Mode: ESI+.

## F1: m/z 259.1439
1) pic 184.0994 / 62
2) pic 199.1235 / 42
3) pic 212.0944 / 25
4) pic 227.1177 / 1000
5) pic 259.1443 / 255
Ion C15H19N2O2+, likely [M+H]+ of C15H18N2O2; structure open. Confidence 0.86. RT 263 s.
Peaks:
259.1443 C15H19N2O2+ precursor
227.1177 C14H15N2O+ loss of CH4O
199.1235 C13H15N2+ loss of C2H4O2

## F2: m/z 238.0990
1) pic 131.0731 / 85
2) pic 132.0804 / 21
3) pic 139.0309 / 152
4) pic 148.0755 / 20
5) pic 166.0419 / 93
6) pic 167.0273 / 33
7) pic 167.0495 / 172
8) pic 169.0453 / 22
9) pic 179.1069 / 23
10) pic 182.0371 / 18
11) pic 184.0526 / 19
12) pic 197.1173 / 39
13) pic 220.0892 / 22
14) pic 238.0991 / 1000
Composition C13H17ClNO+; not identified further. Likely class: Oxazinanes. Confidence 1.00. RT 268 s.
Peaks:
238.0991 C13H17ClNO+ precursor
220.0892 C13H15ClN+ loss of H2O
184.0526 C9H11ClNO+ loss of C4H6
182.0371 C9H9ClNO+ loss of C4H8
167.0495 C9H10ClN+•
166.0419 C9H9ClN+ loss of C4H8O
148.0755 C9H10NO+ loss of C4H7Cl
139.0309 C8H8Cl+ loss of C5H9NO
132.0804 C9H10N+
131.0731 C9H9N+•

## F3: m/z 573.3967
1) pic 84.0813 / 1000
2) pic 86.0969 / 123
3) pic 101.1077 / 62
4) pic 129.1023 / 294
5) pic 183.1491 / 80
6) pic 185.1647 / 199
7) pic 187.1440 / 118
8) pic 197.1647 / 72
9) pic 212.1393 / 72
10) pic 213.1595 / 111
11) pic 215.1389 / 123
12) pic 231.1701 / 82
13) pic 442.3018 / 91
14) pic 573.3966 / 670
Ion C27H53N6O7+, likely [M+H]+ of C27H52N6O7; structure open. Likely class: Carboxylic acids and derivatives. Confidence 0.99. RT 292 s.
Peaks:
573.3966 C27H53N6O7+ precursor
442.3018 C21H40N5O5+
231.1701 C11H23N2O3+
215.1389 C10H19N2O3+
213.1595 C11H21N2O2+
212.1393 C10H18N3O2+
197.1647 C11H21N2O+
187.1440 C9H19N2O2+
185.1647 C10H21N2O+
183.1491 C10H19N2O+
129.1023 C6H13N2O+
101.1077 C5H13N2+
86.0969 C5H12N+
84.0813 C5H10N+

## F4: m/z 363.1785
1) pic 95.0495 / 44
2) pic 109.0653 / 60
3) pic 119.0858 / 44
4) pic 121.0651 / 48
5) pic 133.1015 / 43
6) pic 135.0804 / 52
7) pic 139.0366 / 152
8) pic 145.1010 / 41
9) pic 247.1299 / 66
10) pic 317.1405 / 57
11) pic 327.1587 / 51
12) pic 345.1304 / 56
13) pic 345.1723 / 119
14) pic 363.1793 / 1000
Composition C18H28NaO6+; not identified further. This ion alone may not settle the call. Confidence 0.96. RT 281 s.
Peaks:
363.1793 C18H28NaO6+ precursor
247.1299 C13H20NaO3+
145.1010 C11H13+
139.0366 C5H8NaO3+
135.0804 C9H11O+
133.1015 C10H13+
121.0651 C8H9O+
119.0858 C9H11+
109.0653 C7H9O+
95.0495 C6H7O+

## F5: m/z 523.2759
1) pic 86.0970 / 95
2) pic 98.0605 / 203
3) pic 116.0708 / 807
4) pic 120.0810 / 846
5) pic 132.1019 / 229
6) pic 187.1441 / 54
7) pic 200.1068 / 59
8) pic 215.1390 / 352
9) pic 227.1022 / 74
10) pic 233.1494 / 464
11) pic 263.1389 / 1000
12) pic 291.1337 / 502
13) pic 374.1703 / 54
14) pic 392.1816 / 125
Ion C25H39N4O8+, likely [M+H]+ of C25H38N4O8; structure open. Likely class: Carboxylic acids and derivatives. Confidence 1.00. RT 261 s.
Peaks:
392.1816 C19H26N3O6+
374.1703 C19H24N3O5+
291.1337 C15H19N2O4+
263.1389 C14H19N2O3+
233.1494 C10H21N2O4+
227.1022 C10H15N2O4+
215.1390 C10H19N2O3+
200.1068 C13H14NO+
187.1441 C9H19N2O2+
132.1019 C6H14NO2+
120.0810 C8H10N+
116.0708 C5H10NO2+
98.0605 C5H8NO+
86.0970 C5H12N+

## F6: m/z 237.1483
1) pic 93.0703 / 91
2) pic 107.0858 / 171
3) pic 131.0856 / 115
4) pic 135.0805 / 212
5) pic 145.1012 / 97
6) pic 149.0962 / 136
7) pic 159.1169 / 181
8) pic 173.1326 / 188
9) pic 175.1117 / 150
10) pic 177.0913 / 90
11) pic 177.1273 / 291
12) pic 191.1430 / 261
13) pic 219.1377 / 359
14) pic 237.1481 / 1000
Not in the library, but it fragments like Damsin (C=C1C(=O)OC2C1CCC(C)C1CCC(=O)C12C) offset by -12.0000 = -C. So [M+H]+ of C14H20O3. Treat the relationship as a lead only. RT 297 s.
Peaks:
237.1481 C14H21O3+ precursor
219.1377 C14H19O2+ loss of H2O
191.1430 C13H19O+ loss of CH2O2
177.1273 C12H17O+ loss of C2H4O2
177.0913 C11H13O2+ loss of C3H8O
175.1117 C12H15O+ loss of C2H6O2
173.1326 C13H17+ loss of CH2O2 + H2O
159.1169 C12H15+ loss of C2H6O3
149.0962 C10H13O+ loss of C4H8O2
145.1012 C11H13+ loss of C3H8O3
135.0805 C9H11O+
131.0856 C10H11+
107.0858 C8H11+
93.0703 C7H9+

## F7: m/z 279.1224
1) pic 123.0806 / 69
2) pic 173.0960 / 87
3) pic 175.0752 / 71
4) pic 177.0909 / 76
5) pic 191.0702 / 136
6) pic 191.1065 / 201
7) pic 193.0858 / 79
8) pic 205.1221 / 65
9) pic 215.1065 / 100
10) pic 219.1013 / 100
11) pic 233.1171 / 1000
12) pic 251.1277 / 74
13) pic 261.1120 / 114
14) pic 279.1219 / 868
Level 3: related to the [M+H-H2O]+ ion of artemisinin, CC1CCC2C(C)C(=O)OC3OC4(C)CCC1C32OO4, with +O -H2 (+13.9793 Da). That gives C15H19O5+. Suggests CH2 oxidized to a carbonyl. The formula is firmer than the structure. RT 274 s.
Peaks:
279.1219 C15H19O5+ precursor
261.1120 C15H17O4+ loss of H2O
251.1277 C14H19O4+ loss of CO
233.1171 C14H17O3+ loss of CH2O2
219.1013 C13H15O3+ loss of C2H4O2
215.1065 C14H15O2+ loss of CH2O2 + H2O
205.1221 C13H17O2+ loss of C2H2O3
193.0858 C11H13O3+ loss of C4H6O2
191.1065 C12H15O2+ loss of C3H4O3
191.0702 C11H11O3+ loss of C4H8O2
177.0909 C11H13O2+
175.0752 C11H11O2+
173.0960 C12H13O+
123.0806 C8H11O+

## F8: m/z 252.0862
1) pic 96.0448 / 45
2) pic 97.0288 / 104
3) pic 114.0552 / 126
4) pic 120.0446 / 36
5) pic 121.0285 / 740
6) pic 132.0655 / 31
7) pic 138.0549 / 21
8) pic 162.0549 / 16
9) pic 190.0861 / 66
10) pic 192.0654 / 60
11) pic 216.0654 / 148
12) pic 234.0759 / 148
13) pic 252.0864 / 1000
Ion C12H14NO5+, likely [M+H]+ of C12H13NO5; structure open. Confidence 0.88. RT 266 s.
Peaks:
252.0864 C12H14NO5+ precursor
234.0759 C12H12NO4+ loss of H2O
216.0654 C12H10NO3+ loss of 2 H2O
192.0654 C10H10NO3+ loss of C2H4O2
190.0861 C11H12NO2+ loss of CH2O3
132.0655 C5H10NO3+
121.0285 C7H5O2+
120.0446 C7H6NO+
114.0552 C5H8NO2+
97.0288 C5H5O2+
96.0448 C5H6NO+
Chance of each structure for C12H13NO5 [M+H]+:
O=C(O)CC(O)C1COC(c2ccccc2O)=N1 (in silico) (11%)
none of these (89%)

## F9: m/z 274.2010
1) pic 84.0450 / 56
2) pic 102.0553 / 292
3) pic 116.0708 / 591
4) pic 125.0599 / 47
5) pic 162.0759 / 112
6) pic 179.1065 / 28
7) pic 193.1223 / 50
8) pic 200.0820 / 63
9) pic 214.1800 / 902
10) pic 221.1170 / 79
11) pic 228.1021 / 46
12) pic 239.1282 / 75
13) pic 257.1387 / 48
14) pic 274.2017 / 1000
Ion C14H28NO4+, likely [M+H]+ of C14H27NO4; structure open. Likely class: Carboxylic acids and derivatives. Confidence 0.96. RT 310 s.
Peaks:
274.2017 C14H28NO4+ precursor
214.1800 C12H24NO2+ loss of C2H4O2
193.1223 C12H17O2+ loss of C2H11NO2
162.0759 C6H12NO4+
125.0599 C7H9O2+
116.0708 C5H10NO2+
102.0553 C4H8NO2+
84.0450 C4H6NO+
Chance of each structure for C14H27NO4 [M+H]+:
3-[2-carboxyethyl(octyl)amino]propanoic acid, CCCCCCCCN(CCC(=O)O)CCC(=O)O (29%)
3-[2-carboxyethyl(2-ethylhexyl)amino]propanoic acid, CCCCC(CC)CN(CCC(=O)O)CCC(=O)O (18%)
none of these (53%)

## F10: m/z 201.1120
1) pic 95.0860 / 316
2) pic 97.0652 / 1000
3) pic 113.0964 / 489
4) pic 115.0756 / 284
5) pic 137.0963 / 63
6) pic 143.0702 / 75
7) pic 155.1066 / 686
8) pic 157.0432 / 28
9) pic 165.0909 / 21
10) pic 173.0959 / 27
Ion C10H17O4+, likely [M+H]+ of C10H16O4; structure open. Confidence 0.85. RT 261 s.
Peaks:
155.1066 C9H15O2+ loss of CH2O2
143.0702 C7H11O3+ loss of C3H6O
137.0963 C9H13O+ loss of CH2O2 + H2O
115.0756 C6H11O2+ loss of C4H6O2
113.0964 C7H13O+ loss of C3H4O3
97.0652 C6H9O+
95.0860 C7H11+

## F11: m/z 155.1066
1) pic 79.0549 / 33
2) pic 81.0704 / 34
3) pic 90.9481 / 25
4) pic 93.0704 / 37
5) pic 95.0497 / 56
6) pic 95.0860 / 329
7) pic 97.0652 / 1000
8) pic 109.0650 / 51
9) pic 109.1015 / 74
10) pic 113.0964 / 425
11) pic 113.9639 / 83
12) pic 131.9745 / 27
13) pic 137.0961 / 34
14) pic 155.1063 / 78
Composition C9H15O2+; not identified further. Confidence 1.00. May be an in-source fragment of F10. RT 259 s.
Peaks:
155.1063 C9H15O2+ precursor
113.0964 C7H13O+ loss of C2H2O
109.1015 C8H13+ loss of CH2O2
109.0650 C7H9O+ loss of C2H6O
97.0652 C6H9O+ loss of C3H6O
95.0860 C7H11+ loss of C2H4O2
95.0497 C6H7O+ loss of C3H8O

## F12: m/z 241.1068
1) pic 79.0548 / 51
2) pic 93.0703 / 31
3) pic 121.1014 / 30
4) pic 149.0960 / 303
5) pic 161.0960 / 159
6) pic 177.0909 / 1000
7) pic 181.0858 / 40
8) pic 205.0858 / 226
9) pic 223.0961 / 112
Ion C12H17O5+, likely [M+H]+ of C12H16O5; structure open. Confidence 0.95. RT 309 s.
Peaks:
223.0961 C12H15O4+ loss of H2O
205.0858 C12H13O3+ loss of 2 H2O
181.0858 C10H13O3+ loss of C2H4O2
177.0909 C11H13O2+ loss of CH2O2 + H2O
161.0960 C11H13O+ loss of CH4O4
149.0960 C10H13O+ loss of C2H4O4
79.0548 C6H7+
Chance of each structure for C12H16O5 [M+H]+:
2-carboxyethyl-5-furanpentanoic acid, O=C(O)CCCCc1ccc(CCC(=O)O)o1 (17%)
CMPF, CCCc1oc(CCC(=O)O)c(C(=O)O)c1C (11%)
CC12CC3CCCC4CC(=O)OC(O1)C43OO2 (4%)
none of these (68%)

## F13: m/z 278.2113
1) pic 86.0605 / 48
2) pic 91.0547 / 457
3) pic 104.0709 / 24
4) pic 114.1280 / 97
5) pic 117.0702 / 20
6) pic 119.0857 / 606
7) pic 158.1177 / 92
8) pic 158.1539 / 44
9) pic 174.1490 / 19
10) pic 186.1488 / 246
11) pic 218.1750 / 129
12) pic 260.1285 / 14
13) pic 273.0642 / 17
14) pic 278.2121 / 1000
Composition C17H28NO2+; not identified further. Confidence 0.99. RT 299 s.
Peaks:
278.2121 C17H28NO2+ precursor
186.1488 C10H20NO2+ loss of C7H8
158.1539 C9H20NO+
158.1177 C8H16NO2+
119.0857 C9H11+
114.1280 C7H16N+
104.0709 C4H10NO2+
91.0547 C7H7+
86.0605 C4H8NO+

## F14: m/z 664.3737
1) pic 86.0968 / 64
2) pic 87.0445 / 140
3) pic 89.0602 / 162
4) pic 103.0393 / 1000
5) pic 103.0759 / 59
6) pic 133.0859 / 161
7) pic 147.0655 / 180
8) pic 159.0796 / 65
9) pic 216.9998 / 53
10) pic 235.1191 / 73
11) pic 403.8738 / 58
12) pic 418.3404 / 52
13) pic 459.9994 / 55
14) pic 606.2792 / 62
Ion C28H58NO16+, likely [M+NH4]+ of C28H54O16; structure open. Likely class: Carboxylic acids and derivatives. Confidence 0.94. RT 288 s.
Peaks:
147.0655 C6H11O4+
133.0859 C6H13O3+
103.0759 C5H11O2+
103.0393 C4H7O3+
89.0602 C4H9O2+
87.0445 C4H7O2+
Chance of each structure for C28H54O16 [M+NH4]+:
COC(=O)CCOCCOCCOCCOCCOCCOCCOCCOCCOCCOCCOCCOCC(=O)O (23%)
CC(=O)OCCOCCOCCOCCOCCOCCOCCOCCOCCOCCOCCOCCOCC(=O)O (11%)
COC(=O)COCCOCCOCCOCCOCCOCCOCCOCCOCCOCCOCCOCC(=O)OC (9%)
COC(=O)CCOCCOCCOCCOCCOCCOCCOCCOCCOCCOCCOCCOC(=O)OC (in silico) (3%)
none of these (54%)

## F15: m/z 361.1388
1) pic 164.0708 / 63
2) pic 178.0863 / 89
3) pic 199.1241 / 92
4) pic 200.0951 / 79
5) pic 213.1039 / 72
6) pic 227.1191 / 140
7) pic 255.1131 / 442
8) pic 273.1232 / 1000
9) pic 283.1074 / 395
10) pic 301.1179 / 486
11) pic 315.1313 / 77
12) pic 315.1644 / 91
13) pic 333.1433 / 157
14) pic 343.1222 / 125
Ion C18H21N2O6+, likely [M+H]+ of C18H20N2O6; structure open. Confidence 0.94. RT 265 s.
Peaks:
301.1179 C16H17N2O4+ loss of C2H4O2
283.1074 C16H15N2O3+ loss of C2H6O3
273.1232 C15H17N2O3+ loss of C3H4O3
255.1131 C15H15N2O2+
227.1191 C14H15N2O+
199.1241 C13H15N2+
178.0863 C10H12NO2+
164.0708 C9H10NO2+
Chance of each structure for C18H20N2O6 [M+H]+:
CC1=C(CCC(=O)O)C(=Cc2[nH]c(C=O)c(C)c2CCC(=O)O)NC1=O (in silico) (9%)
Cc1c(-c2[nH]c(C=O)c(CCC(=O)O)c2C)[nH]c(C=O)c1CCC(=O)O (in silico) (3%)
Cc1c(C=O)[nH]c(-c2[nH]c(C=O)c(C)c2CCC(=O)O)c1CCC(=O)O (in silico) (3%)
none of these (85%)

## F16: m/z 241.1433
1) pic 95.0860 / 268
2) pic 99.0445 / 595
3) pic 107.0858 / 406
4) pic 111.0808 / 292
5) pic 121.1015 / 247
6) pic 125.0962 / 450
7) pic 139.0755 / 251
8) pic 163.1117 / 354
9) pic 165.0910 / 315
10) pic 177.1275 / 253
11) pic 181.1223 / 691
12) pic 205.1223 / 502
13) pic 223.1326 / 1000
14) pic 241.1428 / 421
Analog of 2-((1S)-1-Hydroxypentyl)-4-methoxy-2,3-dihydropyran-6-one (CCCCC(O)C1CC(OC)=CC(=O)O1); mass difference +26.0157, +C2H2. Likely C13H20O4, observed as [M+H]+. The formula is firmer than the structure. RT 300 s.
Peaks:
241.1428 C13H21O4+ precursor
223.1326 C13H19O3+ loss of H2O
205.1223 C13H17O2+ loss of 2 H2O
181.1223 C11H17O2+ loss of C2H4O2
177.1275 C12H17O+ loss of CH2O2 + H2O
165.0910 C10H13O2+ loss of C3H8O2
163.1117 C11H15O+ loss of C2H6O3
139.0755 C8H11O2+
125.0962 C8H13O+
121.1015 C9H13+
111.0808 C7H11O+
107.0858 C8H11+
95.0860 C7H11+

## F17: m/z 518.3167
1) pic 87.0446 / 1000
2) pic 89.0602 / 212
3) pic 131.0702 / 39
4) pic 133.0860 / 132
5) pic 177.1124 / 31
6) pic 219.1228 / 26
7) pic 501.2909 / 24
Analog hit: undecaethylene glycol | OCCOCCOCCOCCOCCOCCOCCOCCOCCOCCOCCO | [M+NH4]+ | delta -2.0157 | -H2. So [M+NH4]+ of C22H44O12. Treat the relationship as a lead only. RT 297 s.
Peaks:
501.2909 C22H45O12+ loss of NH3
219.1228 C10H19O5+
177.1124 C8H17O4+
133.0860 C6H13O3+
131.0702 C6H11O3+
89.0602 C4H9O2+
87.0446 C4H7O2+

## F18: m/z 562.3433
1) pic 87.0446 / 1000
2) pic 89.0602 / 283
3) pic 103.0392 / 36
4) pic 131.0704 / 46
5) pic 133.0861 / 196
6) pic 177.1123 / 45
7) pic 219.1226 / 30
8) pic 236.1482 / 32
Ion C24H52NO13+, likely [M+NH4]+ of C24H48O13; structure open. Likely class: Organooxygen compounds. Confidence 0.99. RT 307 s.
Peaks:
177.1123 C8H17O4+
133.0861 C6H13O3+
131.0704 C6H11O3+
89.0602 C4H9O2+
87.0446 C4H7O2+
Chance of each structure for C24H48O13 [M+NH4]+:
CC(=O)OCCOCCOCCOCCOCCOCCOCCOCCOCCOCCOCCO (in silico) (22%)
none of these (78%)

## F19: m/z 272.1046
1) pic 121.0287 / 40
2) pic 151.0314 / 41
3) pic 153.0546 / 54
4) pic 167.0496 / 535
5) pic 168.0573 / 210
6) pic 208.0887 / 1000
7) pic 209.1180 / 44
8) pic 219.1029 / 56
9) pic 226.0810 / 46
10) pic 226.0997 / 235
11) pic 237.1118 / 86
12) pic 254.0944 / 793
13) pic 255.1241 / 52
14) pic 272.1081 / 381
Ion C13H19ClNO3+, likely [M+H]+ of C13H18ClNO3; structure open. Likely class: Carboxylic acids and derivatives. Confidence 0.99. RT 283 s.
Peaks:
272.1081 C13H19ClNO3+ precursor
254.0944 C13H17ClNO2+ loss of H2O
226.0997 C12H17ClNO+ loss of CH2O2
209.1180 C12H17O3+ loss of CH2ClN
208.0887 C12H15ClN+ loss of CH2O2 + H2O
168.0573 C9H11ClN+
167.0496 C9H10ClN+•
153.0546 C8H9O3+
151.0314 C9H8Cl+
121.0287 C7H5O2+
Chance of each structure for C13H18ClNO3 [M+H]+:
CCC(NC(C)C(O)c1ccc(Cl)cc1)C(=O)O (47%)
CCC(NCC(O)c1ccc(Cl)c(C)c1)C(=O)O (3%)
none of these (50%)

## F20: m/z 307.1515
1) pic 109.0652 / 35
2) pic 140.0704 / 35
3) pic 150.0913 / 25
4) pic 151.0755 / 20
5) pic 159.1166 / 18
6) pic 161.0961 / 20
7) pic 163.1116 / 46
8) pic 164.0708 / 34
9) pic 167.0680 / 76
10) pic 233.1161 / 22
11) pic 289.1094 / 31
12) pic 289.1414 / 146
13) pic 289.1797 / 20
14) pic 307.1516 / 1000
Composition C15H24NaO5+; not identified further. Confidence 0.91. RT 284 s.
Peaks:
307.1516 C15H24NaO5+ precursor
289.1414 C15H22NaO4+ loss of H2O
233.1161 C12H18NaO3+ loss of C3H6O2
167.0680 C7H12NaO3+
163.1116 C11H15O+
161.0961 C11H13O+
159.1166 C12H15+
151.0755 C9H11O2+
109.0652 C7H9O+

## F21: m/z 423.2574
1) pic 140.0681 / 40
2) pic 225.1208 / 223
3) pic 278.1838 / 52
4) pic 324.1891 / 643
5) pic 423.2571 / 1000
Ion C19H36N4NaO5+, likely [M+Na]+ of C19H36N4O5; structure open. Confidence 0.98. RT 288 s.
Peaks:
423.2571 C19H36N4NaO5+ precursor
324.1891 C14H27N3NaO4+ loss of C5H9NO
278.1838 C13H25N3NaO2+
225.1208 C9H18N2NaO3+
140.0681 C5H11NNaO2+

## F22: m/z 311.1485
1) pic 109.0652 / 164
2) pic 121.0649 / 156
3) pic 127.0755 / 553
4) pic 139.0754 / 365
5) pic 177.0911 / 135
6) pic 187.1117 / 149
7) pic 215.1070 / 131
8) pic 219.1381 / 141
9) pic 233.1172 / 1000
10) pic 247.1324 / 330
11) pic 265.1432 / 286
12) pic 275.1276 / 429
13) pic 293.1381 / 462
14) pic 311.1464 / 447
Ion C16H23O6+, likely [M+H]+ of C16H22O6; structure open. Confidence 0.93. RT 304 s.
Peaks:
311.1464 C16H23O6+ precursor
293.1381 C16H21O5+ loss of H2O
275.1276 C16H19O4+ loss of 2 H2O
265.1432 C15H21O4+ loss of CH2O2
247.1324 C15H19O3+ loss of CH2O2 + H2O
233.1172 C14H17O3+ loss of C2H6O3
219.1381 C14H19O2+ loss of C2H4O4
215.1070 C14H15O2+ loss of C2H8O4
187.1117 C13H15O+
177.0911 C11H13O2+
139.0754 C8H11O2+
127.0755 C7H11O2+
121.0649 C8H9O+
109.0652 C7H9O+

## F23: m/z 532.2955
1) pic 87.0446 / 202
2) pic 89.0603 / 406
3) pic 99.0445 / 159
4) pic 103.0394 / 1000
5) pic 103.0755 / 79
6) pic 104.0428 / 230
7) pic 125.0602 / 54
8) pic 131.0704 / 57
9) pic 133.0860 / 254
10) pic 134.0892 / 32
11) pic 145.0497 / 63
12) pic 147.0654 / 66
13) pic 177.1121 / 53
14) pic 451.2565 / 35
Ion C22H46NO13+, likely [M+NH4]+ of C22H42O13; structure open. Likely class: Carboxylic acids and derivatives. Confidence 0.95. RT 265 s.
Peaks:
177.1121 C8H17O4+
147.0654 C6H11O4+
145.0497 C6H9O4+
133.0860 C6H13O3+
131.0704 C6H11O3+
125.0602 C7H9O2+
103.0755 C5H11O2+
103.0394 C4H7O3+
99.0445 C5H7O2+
89.0603 C4H9O2+
87.0446 C4H7O2+
Chance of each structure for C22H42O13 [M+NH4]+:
COC(=O)CCOCCOCCOCCOCCOCCOCCOCCOCCOCC(=O)O (26%)
O=CCOCCOCCOCCOCCOCCOCCOCCOCCOCCOCC(=O)O (14%)
CC(=O)OCCOCCOCCOCCOCCOCCOCCOCCOCCOCC(=O)O (9%)
none of these (51%)

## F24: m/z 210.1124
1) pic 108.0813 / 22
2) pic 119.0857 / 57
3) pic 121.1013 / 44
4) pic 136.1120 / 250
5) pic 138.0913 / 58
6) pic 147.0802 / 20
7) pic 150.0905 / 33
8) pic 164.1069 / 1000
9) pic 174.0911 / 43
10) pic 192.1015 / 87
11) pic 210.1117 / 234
Ion C11H16NO3+, likely [M+H]+ of C11H15NO3; structure open. Confidence 0.87. RT 300 s.
Peaks:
210.1117 C11H16NO3+ precursor
192.1015 C11H14NO2+ loss of H2O
174.0911 C11H12NO+ loss of 2 H2O
164.1069 C10H14NO+ loss of CH2O2
138.0913 C8H12NO+ loss of C3H4O2
136.1120 C9H14N+ loss of C2H2O3
121.1013 C9H13+ loss of C2H3NO3
119.0857 C9H11+ loss of C2H5NO3

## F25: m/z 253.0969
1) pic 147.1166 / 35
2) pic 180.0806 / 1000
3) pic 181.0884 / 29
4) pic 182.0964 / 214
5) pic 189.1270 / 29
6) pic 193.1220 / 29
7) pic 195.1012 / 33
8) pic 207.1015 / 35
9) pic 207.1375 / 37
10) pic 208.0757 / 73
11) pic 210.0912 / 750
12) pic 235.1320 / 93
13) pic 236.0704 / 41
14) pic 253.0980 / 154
Ion C15H13N2O2+, likely [M+H]+ of C15H12N2O2; structure open. Confidence 0.95. RT 290 s.
Peaks:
253.0980 C15H13N2O2+ precursor
236.0704 C15H10NO2+ loss of NH3
210.0912 C14H12NO+ loss of HNCO
208.0757 C14H10NO+ loss of CH3NO
182.0964 C13H12N+ loss of C2HNO2
180.0806 C13H10N+ loss of C2H3NO2
Chance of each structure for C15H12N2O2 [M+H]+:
Oxcarbazepine, NC(=O)N1c2ccccc2CC(=O)c2ccccc21 (21%)
Carbamazepine-10,11-epoxide, NC(=O)N1c2ccccc2C2OC2c2ccccc21 (7%)
NC(=O)N1C2=CC3OC3C=C2C=Cc2ccccc21 (5%)
none of these (67%)

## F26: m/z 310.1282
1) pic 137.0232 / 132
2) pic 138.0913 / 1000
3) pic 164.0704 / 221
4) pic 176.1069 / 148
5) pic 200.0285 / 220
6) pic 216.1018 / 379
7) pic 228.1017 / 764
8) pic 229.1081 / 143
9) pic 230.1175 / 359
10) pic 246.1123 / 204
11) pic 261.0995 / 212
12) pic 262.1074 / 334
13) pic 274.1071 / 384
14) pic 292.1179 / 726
Ion C15H20NO6+, likely [M+H]+ of C15H19NO6; structure open. Confidence 0.92. RT 289 s.
Peaks:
292.1179 C15H18NO5+ loss of H2O
274.1071 C15H16NO4+ loss of 2 H2O
262.1074 C14H16NO4+ loss of CH4O2
261.0995 C14H15NO4+•
246.1123 C14H16NO3+ loss of CH2O2 + H2O
230.1175 C14H16NO2+ loss of CH4O4
229.1081 C11H17O5+ loss of C4H3NO
228.1017 C14H14NO2+ loss of CH6O4
216.1018 C13H14NO2+ loss of C2H6O4
176.1069 C11H14NO+
164.0704 C9H10NO2+
138.0913 C8H12NO+
137.0232 C7H5O3+

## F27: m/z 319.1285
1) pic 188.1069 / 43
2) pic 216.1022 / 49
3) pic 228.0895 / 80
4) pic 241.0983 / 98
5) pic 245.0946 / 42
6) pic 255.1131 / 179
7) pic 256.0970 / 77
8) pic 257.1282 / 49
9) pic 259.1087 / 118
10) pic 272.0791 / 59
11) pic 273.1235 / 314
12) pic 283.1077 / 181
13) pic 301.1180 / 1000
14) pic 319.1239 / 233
Ion C16H19N2O5+, likely [M+H]+ of C16H18N2O5; structure open. Confidence 0.89. RT 304 s.
Peaks:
301.1180 C16H17N2O4+ loss of H2O
283.1077 C16H15N2O3+ loss of 2 H2O
273.1235 C15H17N2O3+ loss of CH2O2
259.1087 C14H15N2O3+ loss of C2H4O2
257.1282 C15H17N2O2+ loss of CH2O3
256.0970 C15H14NO3+ loss of CH5NO2
255.1131 C15H15N2O2+ loss of CH2O2 + H2O
241.0983 C14H13N2O2+ loss of C2H6O3
216.1022 C13H14NO2+
188.1069 C12H14NO+

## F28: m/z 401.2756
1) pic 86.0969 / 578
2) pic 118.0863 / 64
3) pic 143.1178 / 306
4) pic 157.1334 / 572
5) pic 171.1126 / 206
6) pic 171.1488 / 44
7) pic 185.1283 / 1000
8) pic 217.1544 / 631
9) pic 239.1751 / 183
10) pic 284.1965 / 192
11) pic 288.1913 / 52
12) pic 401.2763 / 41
Ion C19H37N4O5+, likely [M+H]+ of C19H36N4O5; structure open. Likely class: Polypeptides. Confidence 0.99. RT 288 s.
Peaks:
401.2763 C19H37N4O5+ precursor
288.1913 C13H26N3O4+
284.1965 C14H26N3O3+
239.1751 C13H23N2O2+
217.1544 C10H21N2O3+
185.1283 C9H17N2O2+
171.1488 C9H19N2O+
171.1126 C8H15N2O2+
157.1334 C8H17N2O+
143.1178 C7H15N2O+
118.0863 C5H12NO2+
86.0969 C5H12N+
Chance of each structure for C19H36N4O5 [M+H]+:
CC(C)CC(N)C(=O)NC(C)C(=O)NC(C(=O)NC(C(=O)O)C(C)C)C(C)C (in silico) (14%)
CCC(C)C(N)C(=O)NC(C)C(=O)NC(C(=O)NC(C(=O)O)C(C)C)C(C)C (in silico) (7%)
CCC(C)C(NC(=O)C(C)N)C(=O)NC(C(=O)NC(C(=O)O)C(C)C)C(C)C (7%)
none of these (72%)

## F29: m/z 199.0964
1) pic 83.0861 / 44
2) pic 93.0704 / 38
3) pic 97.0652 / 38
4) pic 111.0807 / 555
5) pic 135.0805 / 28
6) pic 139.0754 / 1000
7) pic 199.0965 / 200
Ion C10H15O4+, likely [M+H]+ of C10H14O4; structure open. Confidence 0.91. RT 306 s.
Peaks:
199.0965 C10H15O4+ precursor
139.0754 C8H11O2+ loss of C2H4O2
111.0807 C7H11O+ loss of C3H4O3
83.0861 C6H11+

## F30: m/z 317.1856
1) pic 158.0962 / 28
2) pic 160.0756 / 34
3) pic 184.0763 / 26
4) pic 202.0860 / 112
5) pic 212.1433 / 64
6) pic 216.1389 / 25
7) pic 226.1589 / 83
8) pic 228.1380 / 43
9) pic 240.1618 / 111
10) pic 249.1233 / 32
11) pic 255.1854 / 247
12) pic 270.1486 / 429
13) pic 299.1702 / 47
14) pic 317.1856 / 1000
Ion C18H25N2O3+, likely [M+H]+ of C18H24N2O3; structure open. Confidence 0.98. RT 308 s.
Peaks:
317.1856 C18H25N2O3+ precursor
270.1486 C17H20NO2+ loss of CH5NO
255.1854 C17H23N2+ loss of CH2O3
249.1233 C13H17N2O3+ loss of C5H8
240.1618 C16H20N2+•
228.1380 C15H18NO+ loss of C3H7NO2
226.1589 C16H20N+ loss of C2H5NO3
216.1389 C14H18NO+
212.1433 C15H18N+
202.0860 C12H12NO2+
184.0763 C12H10NO+
160.0756 C10H10NO+
158.0962 C11H12N+

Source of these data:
Source given for the study: environmental samples
Mass spectrometer: Q Exactive
Preparation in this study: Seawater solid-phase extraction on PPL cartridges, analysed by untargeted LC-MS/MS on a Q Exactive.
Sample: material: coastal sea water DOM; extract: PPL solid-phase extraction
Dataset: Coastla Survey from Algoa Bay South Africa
